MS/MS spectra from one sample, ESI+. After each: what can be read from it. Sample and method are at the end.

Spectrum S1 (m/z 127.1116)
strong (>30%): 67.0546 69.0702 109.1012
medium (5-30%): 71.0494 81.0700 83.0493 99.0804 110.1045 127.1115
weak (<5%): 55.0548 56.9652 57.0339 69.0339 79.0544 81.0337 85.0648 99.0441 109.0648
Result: Ion C8H15O+, likely [M+H]+ of C8H14O; structure open. Elutes at 3.0 min.
Peak assignments: 67.0546 C5H7+ loss of C3H8O | 69.0702 C5H9+ loss of C3H6O | 71.0494 C4H7O+ loss of C4H8 | 81.0700 C6H9+ loss of C2H6O | 83.0493 C5H7O+ loss of C3H8 | 99.0804 C6H11O+ loss of C2H4 | 109.1012 C8H13+ loss of H2O | 127.1115 C8H15O+ (precursor)

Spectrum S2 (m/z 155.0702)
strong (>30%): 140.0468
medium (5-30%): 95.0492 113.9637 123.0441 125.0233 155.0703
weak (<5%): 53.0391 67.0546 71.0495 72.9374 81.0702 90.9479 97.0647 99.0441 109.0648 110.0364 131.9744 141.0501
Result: Ion C8H11O3+, likely [M+H]+ of C8H10O3; structure open. Elutes at 3.0 min.
Candidates for C8H10O3 [M+H]+, with the chance of each: Syringol, COc1cccc(OC)c1O (49%) | 2,5-Dimethoxyphenol, COc1ccc(OC)c(O)c1 (5%) | none of these (46%)
Peak assignments: 95.0492 C6H7O+ loss of C2H4O2 | 123.0441 C7H7O2+ loss of CH4O | 125.0233 C6H5O3+ loss of C2H6 | 140.0468 C7H8O3+• | 155.0703 C8H11O3+ (precursor)

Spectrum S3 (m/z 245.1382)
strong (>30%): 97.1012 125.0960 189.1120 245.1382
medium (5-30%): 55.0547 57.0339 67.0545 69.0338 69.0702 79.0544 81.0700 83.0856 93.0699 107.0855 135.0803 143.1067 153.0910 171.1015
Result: Ion formula C12H21O5+; adduct and structure open. Elutes at 3.0 min.
Peak assignments: 55.0547 C4H7+ | 57.0339 C3H5O+ | 67.0545 C5H7+ | 69.0338 C4H5O+ | 69.0702 C5H9+ | 79.0544 C6H7+ | 81.0700 C6H9+ | 83.0856 C6H11+ | 93.0699 C7H9+ | 97.1012 C7H13+ | 107.0855 C8H11+ | 125.0960 C8H13O+ | 135.0803 C9H11O+ | 143.1067 C8H15O2+ | 153.0910 C9H13O2+ loss of C3H8O3 | 171.1015 C9H15O3+ loss of C3H6O2 | 189.1120 C9H17O4+ loss of C3H4O | 245.1382 C12H21O5+ (precursor)

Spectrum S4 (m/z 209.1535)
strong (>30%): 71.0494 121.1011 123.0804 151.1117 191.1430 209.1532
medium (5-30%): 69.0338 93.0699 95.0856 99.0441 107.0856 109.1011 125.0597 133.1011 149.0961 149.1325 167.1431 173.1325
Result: Ion formula C13H21O2+; adduct and structure open. Elutes at 3.0 min.
Peak assignments: 69.0338 C4H5O+ | 71.0494 C4H7O+ | 93.0699 C7H9+ | 95.0856 C7H11+ | 99.0441 C5H7O2+ | 107.0856 C8H11+ | 109.1011 C8H13+ | 121.1011 C9H13+ loss of C4H8O2 | 123.0804 C8H11O+ loss of C5H10O | 125.0597 C7H9O2+ loss of C6H12 | 133.1011 C10H13+ loss of C3H8O2 | 149.0961 C10H13O+ loss of C3H8O | 149.1325 C11H17+ loss of C2H4O2 | 151.1117 C10H15O+ loss of C3H6O | 167.1431 C11H19O+ loss of C2H2O | 173.1325 C13H17+ loss of 2 H2O | 191.1430 C13H19O+ loss of H2O | 209.1532 C13H21O2+ (precursor)

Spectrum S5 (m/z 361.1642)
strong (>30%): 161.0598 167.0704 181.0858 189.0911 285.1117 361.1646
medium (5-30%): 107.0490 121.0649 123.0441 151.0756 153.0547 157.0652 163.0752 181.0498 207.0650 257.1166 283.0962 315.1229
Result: Ion formula C20H25O6+; adduct and structure open. Elutes at 3.0 min.
Peak assignments: 107.0490 C7H7O+ | 121.0649 C8H9O+ | 123.0441 C7H7O2+ | 151.0756 C9H11O2+ | 153.0547 C8H9O3+ | 157.0652 C11H9O+ | 161.0598 C10H9O2+ | 163.0752 C10H11O2+ | 167.0704 C9H11O3+ | 181.0498 C9H9O4+ | 181.0858 C10H13O3+ | 189.0911 C12H13O2+ | 207.0650 C11H11O4+ | 257.1166 C16H17O3+ | 283.0962 C17H15O4+ loss of C3H10O2 | 285.1117 C17H17O4+ loss of C3H8O2 | 315.1229 C18H19O5+ loss of C2H6O | 361.1646 C20H25O6+ (precursor)

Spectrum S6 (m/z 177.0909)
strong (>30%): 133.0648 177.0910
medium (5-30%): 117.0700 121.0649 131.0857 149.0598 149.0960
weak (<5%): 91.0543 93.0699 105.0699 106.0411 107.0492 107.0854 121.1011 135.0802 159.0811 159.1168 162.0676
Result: Ion formula C11H13O2+; adduct and structure open. Elutes at 3.0 min.
Peak assignments: 91.0543 C7H7+ loss of C4H6O2 | 93.0699 C7H9+ loss of C4H4O2 | 105.0699 C8H9+ loss of C3H4O2 | 106.0411 C7H6O+• | 107.0492 C7H7O+ loss of C4H6O | 107.0854 C8H11+ loss of C3H2O2 | 117.0700 C9H9+ loss of C2H4O2 | 121.0649 C8H9O+ loss of C3H4O | 121.1011 C9H13+ loss of C2O2 | 131.0857 C10H11+ loss of CH2O2 | 133.0648 C9H9O+ loss of C2H4O | 135.0802 C9H11O+ loss of C2H2O | 149.0598 C9H9O2+ loss of C2H4 | 149.0960 C10H13O+ loss of CO | 159.0811 C11H11O+ loss of H2O | 162.0676 C10H10O2+• | 177.0910 C11H13O2+ (precursor)

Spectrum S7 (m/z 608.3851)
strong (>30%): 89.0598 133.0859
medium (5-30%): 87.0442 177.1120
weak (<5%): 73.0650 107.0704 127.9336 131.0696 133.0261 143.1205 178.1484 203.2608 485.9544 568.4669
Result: [M+NH4]+ of C26H54O14: HO-PEG13-OH, OCCOCCOCCOCCOCCOCCOCCOCCOCCOCCOCCOCCOCCO. Elutes at 3.0 min.
Candidates for C26H54O14 [M+NH4]+, with the chance of each: HO-PEG13-OH, OCCOCCOCCOCCOCCOCCOCCOCCOCCOCCOCCOCCOCCO (97%) | none of these (3%)
Peak assignments: 87.0442 C4H7O2+ | 89.0598 C4H9O2+ (piece *CCOCCO) | 133.0859 C6H13O3+ (piece *CCOCCOCCO) | 177.1120 C8H17O4+ (piece *CCOCCOCCOCCO)

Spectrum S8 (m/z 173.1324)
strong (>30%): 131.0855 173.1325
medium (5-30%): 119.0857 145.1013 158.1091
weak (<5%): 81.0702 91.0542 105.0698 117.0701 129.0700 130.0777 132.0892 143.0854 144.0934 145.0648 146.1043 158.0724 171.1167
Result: Ion formula C13H17+; adduct and structure open. Elutes at 3.1 min.
Peak assignments: 81.0702 C6H9+ loss of C7H8 | 91.0542 C7H7+ loss of C6H10 | 105.0698 C8H9+ loss of C5H8 | 117.0701 C9H9+ loss of C4H8 | 119.0857 C9H11+ loss of C4H6 | 129.0700 C10H9+ loss of C3H8 | 131.0855 C10H11+ loss of C3H6 | 143.0854 C11H11+ loss of C2H6 | 145.1013 C11H13+ loss of C2H4 | 158.1091 C12H14+• | 173.1325 C13H17+ (precursor)

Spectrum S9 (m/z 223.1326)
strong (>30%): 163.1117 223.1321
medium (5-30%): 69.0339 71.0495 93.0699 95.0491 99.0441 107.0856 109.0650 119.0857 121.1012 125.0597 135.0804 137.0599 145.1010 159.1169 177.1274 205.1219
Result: Ion formula C13H19O3+; adduct and structure open. Elutes at 3.1 min.
Peak assignments: 69.0339 C4H5O+ | 71.0495 C4H7O+ | 93.0699 C7H9+ | 95.0491 C6H7O+ | 99.0441 C5H7O2+ | 107.0856 C8H11+ | 109.0650 C7H9O+ | 119.0857 C9H11+ | 121.1012 C9H13+ | 125.0597 C7H9O2+ loss of C6H10O | 135.0804 C9H11O+ loss of C4H8O2 | 137.0599 C8H9O2+ loss of C5H10O | 145.1010 C11H13+ loss of C2H6O3 | 159.1169 C12H15+ loss of CH2O2 + H2O | 163.1117 C11H15O+ loss of C2H4O2 | 177.1274 C12H17O+ loss of CH2O2 | 205.1219 C13H17O2+ loss of H2O | 223.1321 C13H19O3+ (precursor)

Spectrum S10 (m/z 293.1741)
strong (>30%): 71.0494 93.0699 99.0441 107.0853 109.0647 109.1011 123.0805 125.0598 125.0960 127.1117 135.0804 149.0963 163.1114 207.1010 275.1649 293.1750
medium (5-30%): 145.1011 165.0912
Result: Ion formula C17H25O4+; adduct and structure open. Elutes at 3.1 min.
Peak assignments: 71.0494 C4H7O+ | 93.0699 C7H9+ | 99.0441 C5H7O2+ | 107.0853 C8H11+ | 109.0647 C7H9O+ | 109.1011 C8H13+ | 123.0805 C8H11O+ | 125.0598 C7H9O2+ | 125.0960 C8H13O+ | 127.1117 C8H15O+ | 135.0804 C9H11O+ | 145.1011 C11H13+ | 149.0963 C10H13O+ | 163.1114 C11H15O+ | 165.0912 C10H13O2+ | 207.1010 C12H15O3+ loss of C5H10O | 275.1649 C17H23O3+ loss of H2O | 293.1750 C17H25O4+ (precursor)

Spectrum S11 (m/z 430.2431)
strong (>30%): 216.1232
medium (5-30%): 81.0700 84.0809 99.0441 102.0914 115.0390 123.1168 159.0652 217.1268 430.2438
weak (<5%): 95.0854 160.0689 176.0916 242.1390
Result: Ion formula C21H36NO8+; adduct and structure open. Elutes at 3.1 min.
Peak assignments: 81.0700 C6H9+ | 84.0809 C5H10N+ | 99.0441 C5H7O2+ | 102.0914 C5H12NO+ | 115.0390 C5H7O3+ | 123.1168 C9H15+ | 159.0652 C7H11O4+ | 216.1232 C10H18NO4+ | 242.1390 C12H20NO4+ | 430.2438 C21H36NO8+ (precursor)

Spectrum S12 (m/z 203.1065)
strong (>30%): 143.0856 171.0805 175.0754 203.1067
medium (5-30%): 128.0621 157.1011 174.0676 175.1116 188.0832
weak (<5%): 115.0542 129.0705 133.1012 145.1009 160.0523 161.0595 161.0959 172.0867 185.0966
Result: Ion formula C13H15O2+; adduct and structure open. Elutes at 3.1 min.
Peak assignments: 115.0542 C9H7+ loss of C4H8O2 | 128.0621 C10H8+• | 129.0705 C10H9+ loss of C3H6O2 | 133.1012 C10H13+ loss of C3H2O2 | 143.0856 C11H11+ loss of C2H4O2 | 145.1009 C11H13+ loss of C2H2O2 | 157.1011 C12H13+ loss of CH2O2 | 161.0595 C10H9O2+ loss of C3H6 | 161.0959 C11H13O+ loss of C2H2O | 171.0805 C12H11O+ loss of CH4O | 174.0676 C11H10O2+• | 175.0754 C11H11O2+ loss of C2H4 | 175.1116 C12H15O+ loss of CO | 185.0966 C13H13O+ loss of H2O | 188.0832 C12H12O2+• | 203.1067 C13H15O2+ (precursor)

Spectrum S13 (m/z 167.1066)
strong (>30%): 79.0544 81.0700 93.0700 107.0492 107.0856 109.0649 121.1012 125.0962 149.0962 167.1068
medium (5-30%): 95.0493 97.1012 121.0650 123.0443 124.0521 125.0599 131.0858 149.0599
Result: Ion formula C10H15O2+; adduct and structure open. Elutes at 3.1 min.
Peak assignments: 79.0544 C6H7+ loss of C4H8O2 | 81.0700 C6H9+ loss of C4H6O2 | 93.0700 C7H9+ loss of C3H6O2 | 95.0493 C6H7O+ loss of C4H8O | 97.1012 C7H13+ loss of C3H2O2 | 107.0492 C7H7O+ loss of C3H8O | 107.0856 C8H11+ loss of C2H4O2 | 109.0649 C7H9O+ loss of C3H6O | 121.0650 C8H9O+ loss of C2H6O | 121.1012 C9H13+ loss of CH2O2 | 123.0443 C7H7O2+ loss of C3H8 | 124.0521 C7H8O2+• | 125.0599 C7H9O2+ loss of C3H6 | 125.0962 C8H13O+ loss of C2H2O | 131.0858 C10H11+ loss of 2 H2O | 149.0962 C10H13O+ loss of H2O | 167.1068 C10H15O2+ (precursor)

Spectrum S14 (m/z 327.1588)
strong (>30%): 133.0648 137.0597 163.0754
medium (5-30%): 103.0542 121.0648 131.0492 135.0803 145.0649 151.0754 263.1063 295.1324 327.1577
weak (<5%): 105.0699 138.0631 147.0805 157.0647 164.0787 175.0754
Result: Ion formula C20H23O4+; adduct and structure open. Elutes at 3.1 min.
Candidates, with the chance of each: Secoisolariciresinol, COc1cc(CC(CO)C(CO)Cc2ccc(O)c(OC)c2)ccc1O as [M+H-2H2O]+ (30%) | COc1ccc2c(c1)CC(C1COc3ccc(OC)cc3C1)CO2 as [M+H]+ (3%) | none of these (67%)
Peak assignments: 103.0542 C8H7+ | 105.0699 C8H9+ | 121.0648 C8H9O+ | 131.0492 C9H7O+ | 133.0648 C9H9O+ | 135.0803 C9H11O+ | 137.0597 C8H9O2+ | 145.0649 C10H9O+ | 147.0805 C10H11O+ | 151.0754 C9H11O2+ | 163.0754 C10H11O2+ | 175.0754 C11H11O2+ | 263.1063 C18H15O2+ loss of C2H8O2 | 295.1324 C19H19O3+ loss of CH4O | 327.1577 C20H23O4+ (precursor)

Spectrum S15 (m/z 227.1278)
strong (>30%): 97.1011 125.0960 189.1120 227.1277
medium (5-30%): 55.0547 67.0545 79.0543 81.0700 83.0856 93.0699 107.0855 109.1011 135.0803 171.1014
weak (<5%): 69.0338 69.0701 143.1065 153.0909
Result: Ion formula C12H19O4+; adduct and structure open. Possibly formed in the source. Elutes at 3.1 min.
Peak assignments: 55.0547 C4H7+ | 67.0545 C5H7+ | 69.0338 C4H5O+ | 69.0701 C5H9+ | 79.0543 C6H7+ | 81.0700 C6H9+ | 83.0856 C6H11+ | 93.0699 C7H9+ | 97.1011 C7H13+ | 107.0855 C8H11+ | 109.1011 C8H13+ | 125.0960 C8H13O+ | 135.0803 C9H11O+ loss of C3H8O3 | 143.1065 C8H15O2+ loss of C4H4O2 | 153.0909 C9H13O2+ loss of C3H6O2 | 171.1014 C9H15O3+ loss of C3H4O | 189.1120 C9H17O4+ loss of C3H2 | 227.1277 C12H19O4+ (precursor)

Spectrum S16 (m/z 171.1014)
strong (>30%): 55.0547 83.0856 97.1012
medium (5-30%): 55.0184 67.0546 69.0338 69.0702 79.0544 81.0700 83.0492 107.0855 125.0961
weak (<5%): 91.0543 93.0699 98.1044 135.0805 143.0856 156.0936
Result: Ion formula C9H15O3+; adduct and structure open. Likely class: Lactones. Elutes at 3.1 min.
Peak assignments: 55.0184 C3H3O+ | 55.0547 C4H7+ | 67.0546 C5H7+ | 69.0338 C4H5O+ | 69.0702 C5H9+ | 79.0544 C6H7+ loss of C3H8O3 | 81.0700 C6H9+ loss of C3H6O3 | 83.0492 C5H7O+ loss of C4H8O2 | 83.0856 C6H11+ loss of C3H4O3 | 93.0699 C7H9+ loss of C2H6O3 | 97.1012 C7H13+ loss of C2H2O3 | 107.0855 C8H11+ loss of CH2O2 + H2O | 125.0961 C8H13O+ loss of CH2O2

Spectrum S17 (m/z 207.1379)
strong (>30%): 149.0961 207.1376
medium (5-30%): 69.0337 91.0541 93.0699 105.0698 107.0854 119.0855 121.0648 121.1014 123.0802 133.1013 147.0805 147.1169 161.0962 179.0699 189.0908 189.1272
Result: Ion formula C13H19O2+; adduct and structure open. Elutes at 3.1 min.
Peak assignments: 69.0337 C4H5O+ | 91.0541 C7H7+ | 93.0699 C7H9+ | 105.0698 C8H9+ | 107.0854 C8H11+ | 119.0855 C9H11+ loss of C4H8O2 | 121.0648 C8H9O+ loss of C5H10O | 121.1014 C9H13+ loss of C4H6O2 | 123.0802 C8H11O+ loss of C5H8O | 133.1013 C10H13+ loss of C3H6O2 | 147.0805 C10H11O+ loss of C3H8O | 147.1169 C11H15+ loss of C2H4O2 | 149.0961 C10H13O+ loss of C3H6O | 161.0962 C11H13O+ loss of C2H6O | 189.1272 C13H17O+ loss of H2O | 207.1376 C13H19O2+ (precursor)

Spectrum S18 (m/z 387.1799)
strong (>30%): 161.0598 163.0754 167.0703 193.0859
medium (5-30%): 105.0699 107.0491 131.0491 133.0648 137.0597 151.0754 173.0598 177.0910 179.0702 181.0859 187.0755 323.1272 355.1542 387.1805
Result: Ion formula C22H27O6+; adduct and structure open. Elutes at 3.1 min.
Candidates for C22H28O7 [M+H-H2O]+, with the chance of each: COCC=Cc1ccc(OC(CO)Cc2cc(OC)c(O)c(OC)c2)c(OC)c1 (in silico) (12%) | COCC=Cc1ccc(OC(COC)C(O)c2ccc(O)c(OC)c2)c(OC)c1 (8%) | none of these (80%)
Peak assignments: 105.0699 C8H9+ | 107.0491 C7H7O+ | 131.0491 C9H7O+ | 133.0648 C9H9O+ | 137.0597 C8H9O2+ | 151.0754 C9H11O2+ | 161.0598 C10H9O2+ | 163.0754 C10H11O2+ | 167.0703 C9H11O3+ | 173.0598 C11H9O2+ | 177.0910 C11H13O2+ | 179.0702 C10H11O3+ | 181.0859 C10H13O3+ | 187.0755 C12H11O2+ | 193.0859 C11H13O3+ | 323.1272 C20H19O4+ loss of C2H8O2 | 355.1542 C21H23O5+ loss of CH4O | 387.1805 C22H27O6+ (precursor)

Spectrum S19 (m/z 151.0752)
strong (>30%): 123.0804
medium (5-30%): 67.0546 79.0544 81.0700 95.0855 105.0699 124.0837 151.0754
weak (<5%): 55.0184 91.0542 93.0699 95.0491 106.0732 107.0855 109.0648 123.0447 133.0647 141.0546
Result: Ion formula C9H11O2+; adduct and structure open. Elutes at 3.1 min.
Peak assignments: 67.0546 C5H7+ loss of C4H4O2 | 79.0544 C6H7+ loss of C3H4O2 | 81.0700 C6H9+ loss of C3H2O2 | 93.0699 C7H9+ loss of C2H2O2 | 95.0855 C7H11+ loss of C2O2 | 105.0699 C8H9+ loss of CH2O2 | 123.0804 C8H11O+ loss of CO | 151.0754 C9H11O2+ (precursor)

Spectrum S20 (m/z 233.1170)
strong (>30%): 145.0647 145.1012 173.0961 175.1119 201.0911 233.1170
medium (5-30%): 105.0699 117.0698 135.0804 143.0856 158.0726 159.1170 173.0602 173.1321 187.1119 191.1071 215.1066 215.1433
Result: Ion formula C14H17O3+; adduct and structure open. Elutes at 3.2 min.
Peak assignments: 105.0699 C8H9+ | 117.0698 C9H9+ | 135.0804 C9H11O+ loss of C5H6O2 | 143.0856 C11H11+ loss of C3H6O3 | 145.0647 C10H9O+ loss of C4H8O2 | 145.1012 C11H13+ loss of C3H4O3 | 158.0726 C11H10O+• | 159.1170 C12H15+ loss of C2H2O3 | 173.0602 C11H9O2+ loss of C3H8O | 173.0961 C12H13O+ loss of C2H4O2 | 175.1119 C12H15O+ loss of C2H2O2 | 187.1119 C13H15O+ loss of CH2O2 | 191.1071 C12H15O2+ loss of C2H2O | 201.0911 C13H13O2+ loss of CH4O | 215.1066 C14H15O2+ loss of H2O | 233.1170 C14H17O3+ (precursor)

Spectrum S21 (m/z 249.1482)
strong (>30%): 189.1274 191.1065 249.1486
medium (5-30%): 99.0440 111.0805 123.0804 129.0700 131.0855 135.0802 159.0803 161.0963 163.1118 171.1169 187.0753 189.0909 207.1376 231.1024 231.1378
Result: Ion formula C15H21O3+; adduct and structure open. Elutes at 3.2 min.
Peak assignments: 99.0440 C5H7O2+ | 111.0805 C7H11O+ | 123.0804 C8H11O+ | 129.0700 C10H9+ | 131.0855 C10H11+ | 135.0802 C9H11O+ | 159.0803 C11H11O+ loss of C4H10O2 | 161.0963 C11H13O+ loss of C4H8O2 | 163.1118 C11H15O+ loss of C4H6O2 | 171.1169 C13H15+ loss of C2H6O3 | 187.0753 C12H11O2+ loss of C3H10O | 189.0909 C12H13O2+ loss of C3H8O | 189.1274 C13H17O+ loss of C2H4O2 | 191.1065 C12H15O2+ loss of C3H6O | 207.1376 C13H19O2+ loss of C2H2O | 231.1378 C15H19O2+ loss of H2O | 249.1486 C15H21O3+ (precursor)

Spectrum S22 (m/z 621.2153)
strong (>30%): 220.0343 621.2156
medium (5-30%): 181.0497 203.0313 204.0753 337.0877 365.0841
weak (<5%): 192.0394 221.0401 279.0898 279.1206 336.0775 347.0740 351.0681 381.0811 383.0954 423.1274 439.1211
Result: Ion C28H38NaO14+, likely [M+Na]+ of C28H38O14; structure open. Elutes at 3.2 min.
Peak assignments: 181.0497 C9H9O4+ | 203.0313 C9H8NaO4+ | 204.0753 C10H13NaO3+• | 220.0343 C9H9NaO5+• | 347.0740 C15H16NaO8+ | 351.0681 C14H16NaO9+ | 365.0841 C15H18NaO9+ | 439.1211 C18H24NaO11+ | 621.2156 C28H38NaO14+ (precursor)

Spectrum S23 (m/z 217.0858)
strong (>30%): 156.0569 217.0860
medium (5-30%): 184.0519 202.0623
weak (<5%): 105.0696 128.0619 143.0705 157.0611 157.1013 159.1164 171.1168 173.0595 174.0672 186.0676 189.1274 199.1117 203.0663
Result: Ion formula C13H13O3+; adduct and structure open. Elutes at 3.2 min.
Peak assignments: 156.0569 C11H8O+• | 173.0595 C11H9O2+ loss of C2H4O | 184.0519 C12H8O2+• | 202.0623 C12H10O3+• | 217.0860 C13H13O3+ (precursor)

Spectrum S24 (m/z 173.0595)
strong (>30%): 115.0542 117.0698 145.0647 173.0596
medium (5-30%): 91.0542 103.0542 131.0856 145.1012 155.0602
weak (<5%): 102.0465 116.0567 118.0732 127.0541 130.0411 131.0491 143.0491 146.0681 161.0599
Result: Ion formula C11H9O2+; adduct and structure open. Elutes at 3.2 min.
Peak assignments: 91.0542 C7H7+ loss of C4H2O2 | 103.0542 C8H7+ loss of C3H2O2 | 115.0542 C9H7+ loss of C2H2O2 | 117.0698 C9H9+ loss of C2O2 | 145.0647 C10H9O+ loss of CO | 173.0596 C11H9O2+ (precursor)

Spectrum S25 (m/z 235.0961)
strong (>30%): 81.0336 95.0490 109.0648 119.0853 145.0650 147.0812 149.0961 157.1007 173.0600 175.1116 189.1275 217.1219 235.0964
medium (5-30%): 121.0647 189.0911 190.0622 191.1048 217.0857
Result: Ion formula C13H15O4+; adduct and structure open. Elutes at 3.2 min.
Peak assignments: 81.0336 C5H5O+ | 95.0490 C6H7O+ | 109.0648 C7H9O+ | 119.0853 C9H11+ | 121.0647 C8H9O+ | 145.0650 C10H9O+ loss of C3H6O3 | 147.0812 C10H11O+ loss of C3H4O3 | 149.0961 C10H13O+ loss of C3H2O3 | 157.1007 C12H13+ loss of CH2O4 | 173.0600 C11H9O2+ loss of C2H6O2 | 189.0911 C12H13O2+ loss of CH2O2 | 190.0622 C11H10O3+• | 217.0857 C13H13O3+ loss of H2O | 235.0964 C13H15O4+ (precursor)

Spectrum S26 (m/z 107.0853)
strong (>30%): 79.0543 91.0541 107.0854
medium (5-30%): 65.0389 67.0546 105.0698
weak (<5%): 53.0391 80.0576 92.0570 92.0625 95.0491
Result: Ion formula C8H11+; adduct and structure open. Elutes at 3.2 min.
Peak assignments: 65.0389 C5H5+ loss of C3H6 | 67.0546 C5H7+ loss of C3H4 | 79.0543 C6H7+ loss of C2H4 | 91.0541 C7H7+ loss of CH4 | 107.0854 C8H11+ (precursor)

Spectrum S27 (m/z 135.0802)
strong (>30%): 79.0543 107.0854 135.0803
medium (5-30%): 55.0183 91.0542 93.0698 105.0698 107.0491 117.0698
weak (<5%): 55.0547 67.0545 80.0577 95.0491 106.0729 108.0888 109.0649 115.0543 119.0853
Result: Ion formula C9H11O+; adduct and structure open. Elutes at 3.2 min.
Peak assignments: 55.0183 C3H3O+ loss of C6H8 | 67.0545 C5H7+ loss of C4H4O | 79.0543 C6H7+ loss of C3H4O | 91.0542 C7H7+ loss of C2H4O | 93.0698 C7H9+ loss of C2H2O | 95.0491 C6H7O+ loss of C3H4 | 105.0698 C8H9+ loss of CH2O | 107.0491 C7H7O+ loss of C2H4 | 107.0854 C8H11+ loss of CO | 109.0649 C7H9O+ loss of C2H2 | 117.0698 C9H9+ loss of H2O | 135.0803 C9H11O+ (precursor)

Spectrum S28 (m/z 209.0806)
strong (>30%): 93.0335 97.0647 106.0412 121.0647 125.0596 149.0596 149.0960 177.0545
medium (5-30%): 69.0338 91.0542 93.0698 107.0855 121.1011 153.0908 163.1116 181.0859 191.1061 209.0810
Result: Ion formula C11H13O4+; adduct and structure open. Elutes at 3.3 min.
Peak assignments: 69.0338 C4H5O+ | 91.0542 C7H7+ | 93.0335 C6H5O+ | 93.0698 C7H9+ | 97.0647 C6H9O+ | 106.0412 C7H6O+• | 107.0855 C8H11+ | 121.0647 C8H9O+ loss of C3H4O3 | 121.1011 C9H13+ loss of C2O4 | 125.0596 C7H9O2+ loss of C4H4O2 | 149.0596 C9H9O2+ loss of C2H4O2 | 153.0908 C9H13O2+ loss of C2O2 | 177.0545 C10H9O3+ loss of CH4O | 181.0859 C10H13O3+ loss of CO | 209.0810 C11H13O4+ (precursor)

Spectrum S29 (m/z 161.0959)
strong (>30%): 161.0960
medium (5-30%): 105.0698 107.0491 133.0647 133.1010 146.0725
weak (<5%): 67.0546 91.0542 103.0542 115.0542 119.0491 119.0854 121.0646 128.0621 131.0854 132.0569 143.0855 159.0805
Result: Ion formula C11H13O+; adduct and structure open. Elutes at 3.3 min.
Peak assignments: 67.0546 C5H7+ loss of C6H6O | 91.0542 C7H7+ loss of C4H6O | 103.0542 C8H7+ loss of C3H6O | 105.0698 C8H9+ loss of C3H4O | 107.0491 C7H7O+ loss of C4H6 | 115.0542 C9H7+ loss of C2H6O | 119.0491 C8H7O+ loss of C3H6 | 119.0854 C9H11+ loss of C2H2O | 121.0646 C8H9O+ loss of C3H4 | 131.0854 C10H11+ loss of CH2O | 132.0569 C9H8O+• | 133.0647 C9H9O+ loss of C2H4 | 133.1010 C10H13+ loss of CO | 143.0855 C11H11+ loss of H2O | 146.0725 C10H10O+• | 161.0960 C11H13O+ (precursor)

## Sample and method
Source: Homo sapiens
Instrument: Q Exactive
Sample metadata: extract: ethanol-water (9:1); material: stool; method: C18 reverse phase, positive mode, Q Exactive; time: visit 2; treatment: sleep restriction/sleep loss
Project: ONR Primary - Stool
